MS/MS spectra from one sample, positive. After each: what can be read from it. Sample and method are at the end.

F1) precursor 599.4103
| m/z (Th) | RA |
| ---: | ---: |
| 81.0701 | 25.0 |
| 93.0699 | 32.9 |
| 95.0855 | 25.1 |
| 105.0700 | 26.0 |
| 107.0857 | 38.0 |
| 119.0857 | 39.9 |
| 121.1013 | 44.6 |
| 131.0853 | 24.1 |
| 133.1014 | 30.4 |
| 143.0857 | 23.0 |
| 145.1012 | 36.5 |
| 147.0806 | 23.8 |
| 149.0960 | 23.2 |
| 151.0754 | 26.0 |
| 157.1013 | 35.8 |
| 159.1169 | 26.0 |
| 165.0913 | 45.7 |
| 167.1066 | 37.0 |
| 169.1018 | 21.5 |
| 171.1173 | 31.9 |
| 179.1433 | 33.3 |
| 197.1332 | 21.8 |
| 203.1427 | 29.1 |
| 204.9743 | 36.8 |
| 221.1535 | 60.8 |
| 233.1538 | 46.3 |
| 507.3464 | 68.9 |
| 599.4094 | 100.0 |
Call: The ion is C40H55O4+. Likely class: Prenol lipids. Confidence 0.99. Observed at 5.1 min.
Peak assignments: 81.0701: C6H9+; 93.0699: C7H9+; 95.0855: C7H11+; 105.0700: C8H9+; 107.0857: C8H11+; 119.0857: C9H11+; 121.1013: C9H13+; 131.0853: C10H11+; 133.1014: C10H13+; 143.0857: C11H11+; 145.1012: C11H13+; 147.0806: C10H11O+; 149.0960: C10H13O+; 151.0754: C9H11O2+; 157.1013: C12H13+; 159.1169: C12H15+; 165.0913: C10H13O2+; 167.1066: C10H15O2+; 169.1018: C13H13+; 171.1173: C13H15+; 179.1433: C12H19O+; 197.1332: C15H17+; 203.1427: C14H19O+; 221.1535: C14H21O2+; 233.1538: C15H21O2+; 507.3464: C33H47O4+ loss of C7H8; 599.4094: C40H55O4+ (precursor)

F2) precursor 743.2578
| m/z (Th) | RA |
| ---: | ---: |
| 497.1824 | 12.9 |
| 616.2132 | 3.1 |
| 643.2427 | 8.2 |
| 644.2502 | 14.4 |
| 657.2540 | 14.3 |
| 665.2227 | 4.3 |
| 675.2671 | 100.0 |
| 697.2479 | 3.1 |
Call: No confident match or formula. Observed at 4.7 min.

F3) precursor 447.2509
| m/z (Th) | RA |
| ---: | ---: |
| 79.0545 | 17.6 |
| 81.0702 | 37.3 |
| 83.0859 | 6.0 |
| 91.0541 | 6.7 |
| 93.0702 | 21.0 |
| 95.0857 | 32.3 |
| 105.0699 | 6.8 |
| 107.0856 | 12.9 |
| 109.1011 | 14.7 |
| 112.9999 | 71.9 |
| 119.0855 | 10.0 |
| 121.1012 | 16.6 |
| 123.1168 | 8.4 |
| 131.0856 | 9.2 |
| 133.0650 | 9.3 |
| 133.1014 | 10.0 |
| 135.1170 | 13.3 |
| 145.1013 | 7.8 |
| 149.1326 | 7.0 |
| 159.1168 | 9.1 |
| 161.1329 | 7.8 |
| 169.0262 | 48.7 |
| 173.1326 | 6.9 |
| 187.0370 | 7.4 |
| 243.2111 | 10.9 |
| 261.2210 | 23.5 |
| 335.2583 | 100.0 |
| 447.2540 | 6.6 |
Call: Ion C22H40O7P+, likely [M+H]+ of C22H39O7P; structure open. Likely class: Glycerophospholipids. Confidence 0.98. Observed at 5.1 min.
Chance of each structure for C22H39O7P [M+H]+: CCC=CCC=CCC=CCCCCCCCC(=O)OCC(O)COP(=O)(O)OC (in silico) (0.11); CCC=CCC=CCC=CCCCCCCCC(=O)OC(CO)COP(=O)(O)OC (in silico) (0.04); other (0.85)
Peak assignments: 79.0545: C6H7+; 81.0702: C6H9+; 83.0859: C6H11+; 91.0541: C7H7+; 93.0702: C7H9+; 95.0857: C7H11+; 105.0699: C8H9+; 107.0856: C8H11+; 109.1011: C8H13+; 112.9999: CH6O4P+; 119.0855: C9H11+; 121.1012: C9H13+; 123.1168: C9H15+; 131.0856: C10H11+; 133.0650: C9H9O+; 133.1014: C10H13+; 135.1170: C10H15+; 145.1013: C11H13+; 149.1326: C11H17+; 159.1168: C12H15+; 161.1329: C12H17+; 169.0262: C4H10O5P+; 173.1326: C13H17+; 187.0370: C4H12O6P+; 243.2111: C18H27+; 261.2210: C18H29O+; 335.2583: C21H35O3+; 447.2540: C22H40O7P+ (precursor)

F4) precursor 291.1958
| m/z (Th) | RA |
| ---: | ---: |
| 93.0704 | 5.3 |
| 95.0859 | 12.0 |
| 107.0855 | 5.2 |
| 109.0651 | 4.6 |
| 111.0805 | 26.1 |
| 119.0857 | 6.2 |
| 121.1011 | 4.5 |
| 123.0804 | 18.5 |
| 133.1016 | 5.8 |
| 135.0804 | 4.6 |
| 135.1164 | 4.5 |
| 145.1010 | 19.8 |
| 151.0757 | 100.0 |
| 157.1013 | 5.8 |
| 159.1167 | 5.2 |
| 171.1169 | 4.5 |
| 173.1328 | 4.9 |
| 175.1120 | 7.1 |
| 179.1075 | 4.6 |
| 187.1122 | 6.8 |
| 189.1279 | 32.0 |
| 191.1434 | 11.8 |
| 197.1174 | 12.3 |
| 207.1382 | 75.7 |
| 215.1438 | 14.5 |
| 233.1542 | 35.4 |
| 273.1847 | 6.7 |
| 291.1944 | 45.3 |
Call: The ion is C18H27O3+. Confidence 0.99. Observed at 4.0 min.
Peak assignments: 93.0704: C7H9+; 95.0859: C7H11+; 107.0855: C8H11+; 109.0651: C7H9O+; 111.0805: C7H11O+; 119.0857: C9H11+; 121.1011: C9H13+; 123.0804: C8H11O+; 133.1016: C10H13+; 135.0804: C9H11O+; 135.1164: C10H15+; 145.1010: C11H13+; 151.0757: C9H11O2+; 157.1013: C12H13+; 159.1167: C12H15+; 171.1169: C13H15+; 173.1328: C13H17+; 175.1120: C12H15O+; 179.1075: C11H15O2+; 187.1122: C13H15O+; 189.1279: C13H17O+; 191.1434: C13H19O+; 197.1174: C11H17O3+ loss of C7H10; 207.1382: C13H19O2+ loss of C5H8O; 215.1438: C15H19O+ loss of C3H8O2; 233.1542: C15H21O2+ loss of C3H6O; 273.1847: C18H25O2+ loss of H2O; 291.1944: C18H27O3+ (precursor)

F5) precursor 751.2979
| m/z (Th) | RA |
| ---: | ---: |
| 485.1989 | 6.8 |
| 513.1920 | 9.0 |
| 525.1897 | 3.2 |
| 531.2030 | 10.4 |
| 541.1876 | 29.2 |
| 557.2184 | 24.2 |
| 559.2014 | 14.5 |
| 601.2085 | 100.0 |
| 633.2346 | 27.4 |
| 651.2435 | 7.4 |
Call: Unassigned. Observed at 5.2 min.

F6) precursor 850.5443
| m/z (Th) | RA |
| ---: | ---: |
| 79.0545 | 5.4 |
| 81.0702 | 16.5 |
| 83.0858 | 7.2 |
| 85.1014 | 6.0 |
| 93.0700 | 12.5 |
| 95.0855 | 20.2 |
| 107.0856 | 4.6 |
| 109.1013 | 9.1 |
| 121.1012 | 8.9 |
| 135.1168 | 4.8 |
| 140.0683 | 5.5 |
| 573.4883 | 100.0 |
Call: Lipid: PI 34:3 (C43H77O13P, [M+NH4]+). Sum composition; the individual chains are not resolved. Observed at 5.2 min.
Peak assignments: 79.0545: C6H7+; 81.0702: C6H9+; 83.0858: C6H11+; 85.1014: C6H13+; 93.0700: C7H9+; 95.0855: C7H11+; 107.0856: C8H11+; 109.1013: C8H13+; 121.1012: C9H13+; 135.1168: C10H15+; 573.4883: C37H65O4+

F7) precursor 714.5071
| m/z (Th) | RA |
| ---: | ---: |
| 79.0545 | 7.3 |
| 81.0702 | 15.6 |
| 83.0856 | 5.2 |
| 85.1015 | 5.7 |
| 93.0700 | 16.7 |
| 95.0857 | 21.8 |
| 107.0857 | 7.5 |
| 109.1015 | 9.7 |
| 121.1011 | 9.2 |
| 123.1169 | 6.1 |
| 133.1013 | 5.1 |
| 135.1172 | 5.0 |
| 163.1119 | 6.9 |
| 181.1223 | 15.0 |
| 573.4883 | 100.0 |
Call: [M+H]+ of PE 34:3, C39H72NO8P (rule-based lipid annotation). Observed at 4.9 min.
Peak assignments: 79.0545: C6H7+; 81.0702: C6H9+; 83.0856: C6H11+; 85.1015: C6H13+; 93.0700: C7H9+; 95.0857: C7H11+; 107.0857: C8H11+; 109.1015: C8H13+; 121.1011: C9H13+; 123.1169: C9H15+; 133.1013: C10H13+; 135.1172: C10H15+; 163.1119: C11H15O+; 181.1223: C11H17O2+; 573.4883: C37H65O4+

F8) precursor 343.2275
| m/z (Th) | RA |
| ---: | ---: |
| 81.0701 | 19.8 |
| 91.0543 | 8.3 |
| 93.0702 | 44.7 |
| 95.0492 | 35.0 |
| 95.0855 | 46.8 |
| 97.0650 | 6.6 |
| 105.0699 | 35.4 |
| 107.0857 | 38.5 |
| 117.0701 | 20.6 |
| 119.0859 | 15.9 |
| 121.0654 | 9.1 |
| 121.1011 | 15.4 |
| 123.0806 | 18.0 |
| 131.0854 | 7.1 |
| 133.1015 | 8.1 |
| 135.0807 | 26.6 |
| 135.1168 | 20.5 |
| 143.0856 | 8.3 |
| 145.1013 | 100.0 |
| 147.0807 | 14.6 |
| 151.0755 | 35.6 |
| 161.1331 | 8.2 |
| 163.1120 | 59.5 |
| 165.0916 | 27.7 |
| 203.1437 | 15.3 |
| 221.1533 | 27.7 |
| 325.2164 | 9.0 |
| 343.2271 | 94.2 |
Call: The ion is C22H31O3+. Confidence 1.00. Observed at 5.1 min.
Peak assignments: 81.0701: C6H9+; 91.0543: C7H7+; 93.0702: C7H9+; 95.0492: C6H7O+; 95.0855: C7H11+; 97.0650: C6H9O+; 105.0699: C8H9+; 107.0857: C8H11+; 117.0701: C9H9+; 119.0859: C9H11+; 121.0654: C8H9O+; 121.1011: C9H13+; 123.0806: C8H11O+; 131.0854: C10H11+; 133.1015: C10H13+; 135.0807: C9H11O+; 135.1168: C10H15+; 143.0856: C11H11+; 145.1013: C11H13+; 147.0807: C10H11O+; 151.0755: C9H11O2+; 161.1331: C12H17+; 163.1120: C11H15O+; 165.0916: C10H13O2+; 203.1437: C14H19O+; 221.1533: C14H21O2+; 325.2164: C22H29O2+ loss of H2O; 343.2271: C22H31O3+ (precursor)

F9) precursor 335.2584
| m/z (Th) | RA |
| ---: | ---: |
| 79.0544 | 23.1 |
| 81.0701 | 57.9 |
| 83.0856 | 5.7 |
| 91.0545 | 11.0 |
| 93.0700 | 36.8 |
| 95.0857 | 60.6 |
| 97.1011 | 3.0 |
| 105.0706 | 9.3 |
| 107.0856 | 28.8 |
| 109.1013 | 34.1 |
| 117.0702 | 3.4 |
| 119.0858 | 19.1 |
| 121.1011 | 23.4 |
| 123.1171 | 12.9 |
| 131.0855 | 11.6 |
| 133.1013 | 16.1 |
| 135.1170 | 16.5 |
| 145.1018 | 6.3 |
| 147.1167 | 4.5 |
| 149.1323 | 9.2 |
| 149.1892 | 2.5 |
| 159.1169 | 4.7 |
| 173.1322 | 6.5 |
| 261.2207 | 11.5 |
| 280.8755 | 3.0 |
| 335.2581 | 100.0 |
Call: The ion is C21H35O3+. Confidence 1.00. Observed at 5.1 min.
Peak assignments: 79.0544: C6H7+; 81.0701: C6H9+; 83.0856: C6H11+; 91.0545: C7H7+; 93.0700: C7H9+; 95.0857: C7H11+; 97.1011: C7H13+; 105.0706: C8H9+; 107.0856: C8H11+; 109.1013: C8H13+; 117.0702: C9H9+; 119.0858: C9H11+; 121.1011: C9H13+; 123.1171: C9H15+; 131.0855: C10H11+; 133.1013: C10H13+; 135.1170: C10H15+; 145.1018: C11H13+; 147.1167: C11H15+; 149.1323: C11H17+; 159.1169: C12H15+; 173.1322: C13H17+; 261.2207: C18H29O+ loss of C3H6O2; 335.2581: C21H35O3+ (precursor)

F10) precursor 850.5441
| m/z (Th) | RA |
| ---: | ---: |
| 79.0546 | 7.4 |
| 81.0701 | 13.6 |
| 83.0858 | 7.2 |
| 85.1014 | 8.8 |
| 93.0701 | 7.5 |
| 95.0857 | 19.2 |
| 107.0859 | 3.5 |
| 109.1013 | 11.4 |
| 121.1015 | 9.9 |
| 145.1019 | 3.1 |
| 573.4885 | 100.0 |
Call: phosphatidylinositol; PI 34:3; C43H77O13P; [M+NH4]+. Sum composition; the individual chains are not resolved. Observed at 5.1 min.
Peak assignments: 79.0546: C6H7+; 81.0701: C6H9+; 83.0858: C6H11+; 85.1014: C6H13+; 93.0701: C7H9+; 95.0857: C7H11+; 109.1013: C8H13+; 121.1015: C9H13+; 573.4885: C37H65O4+

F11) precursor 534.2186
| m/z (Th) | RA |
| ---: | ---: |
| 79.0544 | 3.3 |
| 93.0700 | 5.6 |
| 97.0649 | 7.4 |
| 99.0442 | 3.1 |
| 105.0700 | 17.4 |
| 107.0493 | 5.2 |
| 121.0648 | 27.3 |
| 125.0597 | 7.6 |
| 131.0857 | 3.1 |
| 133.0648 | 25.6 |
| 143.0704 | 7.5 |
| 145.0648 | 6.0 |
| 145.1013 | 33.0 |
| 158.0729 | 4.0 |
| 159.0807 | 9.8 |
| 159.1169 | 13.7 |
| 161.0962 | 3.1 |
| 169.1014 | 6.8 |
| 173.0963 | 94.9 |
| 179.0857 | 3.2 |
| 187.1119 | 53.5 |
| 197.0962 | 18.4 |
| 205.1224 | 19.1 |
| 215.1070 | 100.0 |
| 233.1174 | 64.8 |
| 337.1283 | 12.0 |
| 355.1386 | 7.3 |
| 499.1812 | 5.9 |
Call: Ion C23H36NO13+, likely [M+NH4]+ of C23H32O13; structure open. Confidence 1.00. Observed at 3.0 min.
Peak assignments: 93.0700: C7H9+; 97.0649: C6H9O+; 105.0700: C8H9+; 107.0493: C7H7O+; 121.0648: C8H9O+; 125.0597: C7H9O2+; 133.0648: C9H9O+; 143.0704: C7H11O3+; 145.0648: C10H9O+; 145.1013: C11H13+; 159.0807: C11H11O+; 159.1169: C12H15+; 169.1014: C13H13+; 173.0963: C12H13O+; 187.1119: C13H15O+; 197.0962: C14H13O+; 205.1224: C13H17O2+; 215.1070: C14H15O2+; 233.1174: C14H17O3+; 337.1283: C17H21O7+; 355.1386: C17H23O8+; 499.1812: C23H31O12+ loss of H2O + NH3

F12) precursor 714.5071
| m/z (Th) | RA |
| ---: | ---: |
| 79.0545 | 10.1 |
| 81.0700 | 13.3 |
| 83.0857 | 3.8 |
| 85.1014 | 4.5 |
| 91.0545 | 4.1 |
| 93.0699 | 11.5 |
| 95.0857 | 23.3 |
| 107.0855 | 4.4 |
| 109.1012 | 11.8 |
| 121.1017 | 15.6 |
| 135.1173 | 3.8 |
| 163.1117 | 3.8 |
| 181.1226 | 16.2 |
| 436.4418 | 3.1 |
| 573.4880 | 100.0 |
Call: Lipid: PE 34:3 (C39H72NO8P, [M+H]+). Only the total of carbons and double bonds is known. Observed at 4.8 min.
Peak assignments: 79.0545: C6H7+; 81.0700: C6H9+; 85.1014: C6H13+; 91.0545: C7H7+; 93.0699: C7H9+; 95.0857: C7H11+; 107.0855: C8H11+; 109.1012: C8H13+; 121.1017: C9H13+; 181.1226: C11H17O2+; 573.4880: C37H65O4+

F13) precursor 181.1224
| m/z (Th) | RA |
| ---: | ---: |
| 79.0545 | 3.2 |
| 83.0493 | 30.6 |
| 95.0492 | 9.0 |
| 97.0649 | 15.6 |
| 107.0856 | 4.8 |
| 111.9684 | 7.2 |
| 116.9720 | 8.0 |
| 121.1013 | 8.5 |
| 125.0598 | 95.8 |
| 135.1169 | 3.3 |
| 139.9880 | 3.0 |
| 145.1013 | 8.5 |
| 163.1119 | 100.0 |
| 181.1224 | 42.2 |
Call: The ion is C11H17O2+. Confidence 1.00. Observed at 5.2 min.
Peak assignments: 83.0493: C5H7O+ loss of C6H10O; 95.0492: C6H7O+ loss of C5H10O; 97.0649: C6H9O+ loss of C5H8O; 107.0856: C8H11+ loss of C3H6O2; 121.1013: C9H13+ loss of C2H4O2; 125.0598: C7H9O2+ loss of C4H8; 145.1013: C11H13+ loss of 2 H2O; 163.1119: C11H15O+ loss of H2O; 181.1224: C11H17O2+ (precursor)

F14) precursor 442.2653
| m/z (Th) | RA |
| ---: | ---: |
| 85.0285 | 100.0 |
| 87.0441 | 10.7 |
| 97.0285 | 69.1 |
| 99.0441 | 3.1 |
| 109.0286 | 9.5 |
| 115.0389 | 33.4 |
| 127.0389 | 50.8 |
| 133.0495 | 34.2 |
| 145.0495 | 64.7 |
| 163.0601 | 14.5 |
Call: 2-octoxy-6-[[(2S,3R,4S,5R)-3,4,5-trihydroxyoxan-2-yl]oxymethyl]oxane-3,4,5-triol, C19H36O10, [M+NH4]+, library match (level 2). SMILES CCCCCCCCOC1OC(COC2OCC(O)C(O)C2O)C(O)C(O)C1O Regioisomers cannot be ruled out by MS2. Class: Fatty Acyls. Observed at 3.0 min.
Peak assignments: 85.0285: C4H5O2+; 87.0441: C4H7O2+; 97.0285: C5H5O2+; 99.0441: C5H7O2+; 109.0286: C6H5O2+; 115.0389: C5H7O3+; 127.0389: C6H7O3+; 133.0495: C5H9O4+; 145.0495: C6H9O4+; 163.0601: C6H11O5+

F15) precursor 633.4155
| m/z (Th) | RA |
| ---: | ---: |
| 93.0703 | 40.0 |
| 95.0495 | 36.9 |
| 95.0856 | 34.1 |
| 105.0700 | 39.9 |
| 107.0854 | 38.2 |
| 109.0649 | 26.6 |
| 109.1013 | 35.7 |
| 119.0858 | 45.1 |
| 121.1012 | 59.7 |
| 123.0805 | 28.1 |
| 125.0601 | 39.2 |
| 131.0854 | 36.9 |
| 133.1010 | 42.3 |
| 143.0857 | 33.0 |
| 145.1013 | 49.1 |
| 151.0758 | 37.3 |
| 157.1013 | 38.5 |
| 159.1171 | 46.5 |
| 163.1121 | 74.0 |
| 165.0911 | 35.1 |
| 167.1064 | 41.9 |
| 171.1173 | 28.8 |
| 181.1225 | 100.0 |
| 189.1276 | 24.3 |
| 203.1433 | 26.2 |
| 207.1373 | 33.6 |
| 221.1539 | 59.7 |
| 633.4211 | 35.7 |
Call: Ion formula probably C40H57O6+. Confidence 0.64. Observed at 5.0 min.
Peak assignments: 93.0703: C7H9+; 95.0495: C6H7O+; 95.0856: C7H11+; 105.0700: C8H9+; 107.0854: C8H11+; 109.0649: C7H9O+; 109.1013: C8H13+; 119.0858: C9H11+; 121.1012: C9H13+; 123.0805: C8H11O+; 125.0601: C7H9O2+; 131.0854: C10H11+; 133.1010: C10H13+; 143.0857: C11H11+; 145.1013: C11H13+; 151.0758: C9H11O2+; 157.1013: C12H13+; 159.1171: C12H15+; 163.1121: C11H15O+; 165.0911: C10H13O2+; 167.1064: C10H15O2+; 171.1173: C13H15+; 181.1225: C11H17O2+; 189.1276: C13H17O+; 203.1433: C14H19O+; 207.1373: C13H19O2+; 221.1539: C14H21O2+; 633.4211: C40H57O6+ (precursor)

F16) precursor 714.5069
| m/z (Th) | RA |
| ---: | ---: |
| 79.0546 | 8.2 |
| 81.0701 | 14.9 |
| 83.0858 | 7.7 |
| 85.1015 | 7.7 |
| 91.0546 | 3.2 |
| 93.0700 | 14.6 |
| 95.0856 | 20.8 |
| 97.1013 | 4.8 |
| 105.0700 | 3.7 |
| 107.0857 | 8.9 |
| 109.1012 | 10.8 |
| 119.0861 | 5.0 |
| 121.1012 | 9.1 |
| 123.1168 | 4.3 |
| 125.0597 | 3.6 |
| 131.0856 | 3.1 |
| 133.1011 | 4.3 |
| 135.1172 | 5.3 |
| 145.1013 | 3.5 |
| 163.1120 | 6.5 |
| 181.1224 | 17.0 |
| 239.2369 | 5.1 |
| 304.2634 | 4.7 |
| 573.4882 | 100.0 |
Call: phosphatidylethanolamine; PE 34:3; C39H72NO8P; [M+H]+. Observed at 5.0 min.
Peak assignments: 79.0546: C6H7+; 81.0701: C6H9+; 83.0858: C6H11+; 85.1015: C6H13+; 93.0700: C7H9+; 95.0856: C7H11+; 97.1013: C7H13+; 107.0857: C8H11+; 109.1012: C8H13+; 119.0861: C9H11+; 121.1012: C9H13+; 123.1168: C9H15+; 133.1011: C10H13+; 135.1172: C10H15+; 163.1120: C11H15O+; 181.1224: C11H17O2+; 239.2369: C16H31O+; 304.2634: C20H34NO+; 573.4882: C37H65O4+

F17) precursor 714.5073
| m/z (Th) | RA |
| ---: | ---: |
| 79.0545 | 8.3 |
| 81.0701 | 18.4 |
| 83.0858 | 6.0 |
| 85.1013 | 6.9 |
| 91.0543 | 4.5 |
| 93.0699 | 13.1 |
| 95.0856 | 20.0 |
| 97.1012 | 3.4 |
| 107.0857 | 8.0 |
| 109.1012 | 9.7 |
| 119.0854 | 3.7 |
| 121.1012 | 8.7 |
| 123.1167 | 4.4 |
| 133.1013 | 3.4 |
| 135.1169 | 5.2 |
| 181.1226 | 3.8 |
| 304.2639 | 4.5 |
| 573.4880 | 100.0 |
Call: Fragments are those of a phosphatidylethanolamine. Mass fits PE 34:3, C39H72NO8P, as [M+H]+. Observed at 5.1 min.
Peak assignments: 79.0545: C6H7+; 81.0701: C6H9+; 83.0858: C6H11+; 85.1013: C6H13+; 91.0543: C7H7+; 93.0699: C7H9+; 95.0856: C7H11+; 107.0857: C8H11+; 109.1012: C8H13+; 121.1012: C9H13+; 123.1167: C9H15+; 135.1169: C10H15+; 304.2639: C20H34NO+; 573.4880: C37H65O4+

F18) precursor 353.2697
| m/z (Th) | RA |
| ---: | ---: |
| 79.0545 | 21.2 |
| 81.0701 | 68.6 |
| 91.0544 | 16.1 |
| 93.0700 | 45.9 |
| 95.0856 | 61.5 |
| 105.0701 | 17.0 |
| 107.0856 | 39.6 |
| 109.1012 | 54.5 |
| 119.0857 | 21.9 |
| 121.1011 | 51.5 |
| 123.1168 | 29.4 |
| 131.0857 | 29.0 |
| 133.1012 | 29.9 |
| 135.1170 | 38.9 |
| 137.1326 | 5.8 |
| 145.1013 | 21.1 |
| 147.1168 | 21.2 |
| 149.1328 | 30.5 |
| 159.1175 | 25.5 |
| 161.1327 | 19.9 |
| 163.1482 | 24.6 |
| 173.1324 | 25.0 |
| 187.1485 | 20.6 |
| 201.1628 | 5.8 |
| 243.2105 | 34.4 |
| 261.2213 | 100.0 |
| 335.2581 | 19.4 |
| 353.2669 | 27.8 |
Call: The ion is C21H37O4+. Confidence 1.00. Observed at 4.8 min.
Peak assignments: 79.0545: C6H7+; 81.0701: C6H9+; 91.0544: C7H7+; 93.0700: C7H9+; 95.0856: C7H11+; 105.0701: C8H9+; 107.0856: C8H11+; 109.1012: C8H13+; 119.0857: C9H11+; 121.1011: C9H13+; 123.1168: C9H15+; 131.0857: C10H11+; 133.1012: C10H13+; 135.1170: C10H15+; 137.1326: C10H17+; 145.1013: C11H13+; 147.1168: C11H15+; 149.1328: C11H17+; 159.1175: C12H15+; 161.1327: C12H17+; 163.1482: C12H19+; 173.1324: C13H17+; 187.1485: C14H19+; 243.2105: C18H27+; 261.2213: C18H29O+ loss of C3H8O3; 335.2581: C21H35O3+ loss of H2O; 353.2669: C21H37O4+ (precursor)

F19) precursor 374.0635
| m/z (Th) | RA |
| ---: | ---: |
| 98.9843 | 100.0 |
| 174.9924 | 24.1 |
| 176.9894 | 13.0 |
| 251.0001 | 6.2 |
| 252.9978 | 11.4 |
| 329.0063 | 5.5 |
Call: Unknown. Observed at 4.6 min.

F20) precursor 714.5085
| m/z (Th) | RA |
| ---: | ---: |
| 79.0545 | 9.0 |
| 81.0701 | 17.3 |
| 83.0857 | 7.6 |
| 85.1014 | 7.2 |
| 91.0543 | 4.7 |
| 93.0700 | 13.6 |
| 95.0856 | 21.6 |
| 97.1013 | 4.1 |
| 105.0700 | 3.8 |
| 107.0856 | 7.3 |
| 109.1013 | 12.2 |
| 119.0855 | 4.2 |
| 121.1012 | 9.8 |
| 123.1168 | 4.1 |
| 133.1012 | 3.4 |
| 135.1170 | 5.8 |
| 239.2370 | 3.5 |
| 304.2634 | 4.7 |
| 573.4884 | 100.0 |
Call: PE 34:3, C39H72NO8P, [M+H]+; phosphatidylethanolamine by its class-specific fragments. Sum composition; the individual chains are not resolved. Observed at 5.2 min.
Peak assignments: 79.0545: C6H7+; 81.0701: C6H9+; 83.0857: C6H11+; 85.1014: C6H13+; 91.0543: C7H7+; 93.0700: C7H9+; 95.0856: C7H11+; 97.1013: C7H13+; 107.0856: C8H11+; 109.1013: C8H13+; 119.0855: C9H11+; 121.1012: C9H13+; 123.1168: C9H15+; 135.1170: C10H15+; 304.2634: C20H34NO+; 573.4884: C37H65O4+

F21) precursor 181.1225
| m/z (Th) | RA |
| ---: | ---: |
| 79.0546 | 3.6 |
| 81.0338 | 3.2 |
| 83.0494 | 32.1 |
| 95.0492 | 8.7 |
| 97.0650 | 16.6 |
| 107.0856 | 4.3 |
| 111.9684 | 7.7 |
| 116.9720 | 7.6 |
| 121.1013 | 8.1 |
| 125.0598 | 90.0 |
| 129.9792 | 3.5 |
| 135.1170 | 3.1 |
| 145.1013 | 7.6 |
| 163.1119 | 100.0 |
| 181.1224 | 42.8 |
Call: The ion is C11H17O2+. Confidence 1.00. Observed at 5.1 min.
Peak assignments: 83.0494: C5H7O+ loss of C6H10O; 95.0492: C6H7O+ loss of C5H10O; 97.0650: C6H9O+ loss of C5H8O; 107.0856: C8H11+ loss of C3H6O2; 121.1013: C9H13+ loss of C2H4O2; 125.0598: C7H9O2+ loss of C4H8; 145.1013: C11H13+ loss of 2 H2O; 163.1119: C11H15O+ loss of H2O; 181.1224: C11H17O2+ (precursor)

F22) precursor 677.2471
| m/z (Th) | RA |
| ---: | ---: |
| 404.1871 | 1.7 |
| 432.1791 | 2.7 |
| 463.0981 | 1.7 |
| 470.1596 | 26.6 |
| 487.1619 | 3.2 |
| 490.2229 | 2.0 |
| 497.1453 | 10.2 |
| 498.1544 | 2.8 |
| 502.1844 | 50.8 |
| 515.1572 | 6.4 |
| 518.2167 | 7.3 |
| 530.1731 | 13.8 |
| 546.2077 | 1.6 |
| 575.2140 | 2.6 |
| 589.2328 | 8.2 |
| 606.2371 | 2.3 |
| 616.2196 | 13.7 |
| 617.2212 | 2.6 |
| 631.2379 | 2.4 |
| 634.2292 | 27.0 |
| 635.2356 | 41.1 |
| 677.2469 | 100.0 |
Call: Not annotated. Observed at 4.2 min.

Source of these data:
Source: Cucumis melo (melon)
MS platform: Q Exactive
Time: 5 days
Material: leaves
Treatment: untreated control
Project: bacterized leaves
MassIVE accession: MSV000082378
